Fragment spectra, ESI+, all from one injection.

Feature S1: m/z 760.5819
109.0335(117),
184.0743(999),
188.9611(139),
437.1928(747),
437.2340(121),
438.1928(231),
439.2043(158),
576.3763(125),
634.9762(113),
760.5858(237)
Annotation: [M+H]+ of PC 34:1, C42H82NO8P (rule-based lipid annotation). Only the total of carbons and double bonds is known. Retention 6.1 min.

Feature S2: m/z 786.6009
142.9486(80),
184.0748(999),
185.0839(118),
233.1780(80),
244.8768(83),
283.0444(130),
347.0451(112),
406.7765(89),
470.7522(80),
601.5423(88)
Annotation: PC 36:2, C44H84NO8P, [M+H]+; phosphatidylcholine by its class-specific fragments. Sum composition; the individual chains are not resolved. Retention 6.5 min.

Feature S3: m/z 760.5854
54.0625(44),
86.0998(59),
118.0356(50),
157.8435(42),
184.0370(47) = C4H11NO5P+,
184.0743(999),
184.1080(54),
185.0775(123),
186.0858(46),
760.5787(106) = C42H83NO8P+ precursor
Annotation: Lipid: PC 34:1 (C42H82NO8P, [M+H]+). Only the total of carbons and double bonds is known. Retention 6.7 min.

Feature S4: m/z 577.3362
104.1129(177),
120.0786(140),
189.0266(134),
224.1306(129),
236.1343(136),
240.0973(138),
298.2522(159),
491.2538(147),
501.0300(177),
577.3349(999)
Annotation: Unknown. Retention 6.9 min.

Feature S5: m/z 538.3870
81.0711(93) = C6H9+,
88.9573(84),
266.2805(91),
284.3013(139),
305.3171(87),
366.3711(261) = C24H48NO+,
366.4102(100) = C25H52N+,
397.3670(999) = C25H49O3+,
398.3704(462),
536.5852(168)
Annotation: Level 3: LPE 22:0 | C27H56NO7P | [M+H]+. Retention 8.9 min.

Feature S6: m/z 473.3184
249.0691(385),
250.0790(80),
305.1296(634) = C17H22O3P+,
306.1319(218),
361.1922(999) = C21H30O3P+,
362.1958(324),
363.1958(63),
417.2547(164) = C25H38O3P+ (C4H8 lost),
418.2600(69),
471.3308(131)
Annotation: Likely formula C29H45O3P ([M+H]+, ion C29H46O3P+). Retention 9.8 min.
Possible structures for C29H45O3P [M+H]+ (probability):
  CC(C)(C)c1ccc(OP(C)(=O)Oc2ccc(C(C)(C)C)cc2C(C)(C)C)c(C(C)(C)C)c1: 0.25
  bis(2,4-ditert-butylphenyl) methyl phosphite, COP(Oc1ccc(C(C)(C)C)cc1C(C)(C)C)Oc1ccc(C(C)(C)C)cc1C(C)(C)C: 0.14
  Cc1cc(C(C)(C)C)c(OP(O)Oc2ccc(C(C)(C)C)cc2C(C)(C)C)c(C(C)(C)C)c1: 0.11
  other: 0.50

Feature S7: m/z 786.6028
86.0623(86),
164.0122(119),
184.0750(999) = C12H10NO+,
185.0779(121),
266.2717(79),
389.2688(86) = C24H37O4+,
649.4982(77),
782.5545(102),
782.5972(88),
784.6605(88)
Annotation: The ion is C44H85NO8P+. Retention 11.6 min.

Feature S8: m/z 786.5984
125.0986(92),
166.0618(86) = C5H13NO3P+,
184.0739(999) = C5H15NO4P+,
231.9228(86),
464.2322(88),
582.3671(92),
647.4929(127),
724.4922(131),
781.2839(88),
782.5786(121)
Annotation: PC 36:2, C44H84NO8P, [M+H]+; phosphatidylcholine by its class-specific fragments. Only the total of carbons and double bonds is known. Retention 12.2 min.

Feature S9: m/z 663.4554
383.1438(92) = C22H24O4P+,
439.2047(284) = C26H32O4P+,
495.2676(999) = C30H40O4P+,
496.2702(395),
551.3298(718) = C34H48O4P+,
552.3323(249),
553.3380(72),
607.3920(341) = C38H56O4P+ (C4H8 lost),
608.3945(154),
663.4523(155) = C42H64O4P+ precursor
Annotation: [M+H]+, C42H63O4P, CC(C)(C)c1ccc(OP(=O)(Oc2ccc(C(C)(C)C)cc2C(C)(C)C)Oc2ccc(C(C)(C)C)cc2C(C)(C)C)c(C(C)(C)C)c1, Tris(2,4-di-tert-butylphenyl)phosphate [level 2]. Retention 12.9 min.

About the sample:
Organism listed for the study: Homo sapiens
MS platform: maXis
Preparation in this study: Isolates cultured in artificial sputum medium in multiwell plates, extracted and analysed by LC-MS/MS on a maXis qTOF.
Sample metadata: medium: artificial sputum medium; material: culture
Data set: CF Strains ASM Media
Keywords: Cystic Fibrosis, isolates, pathogen
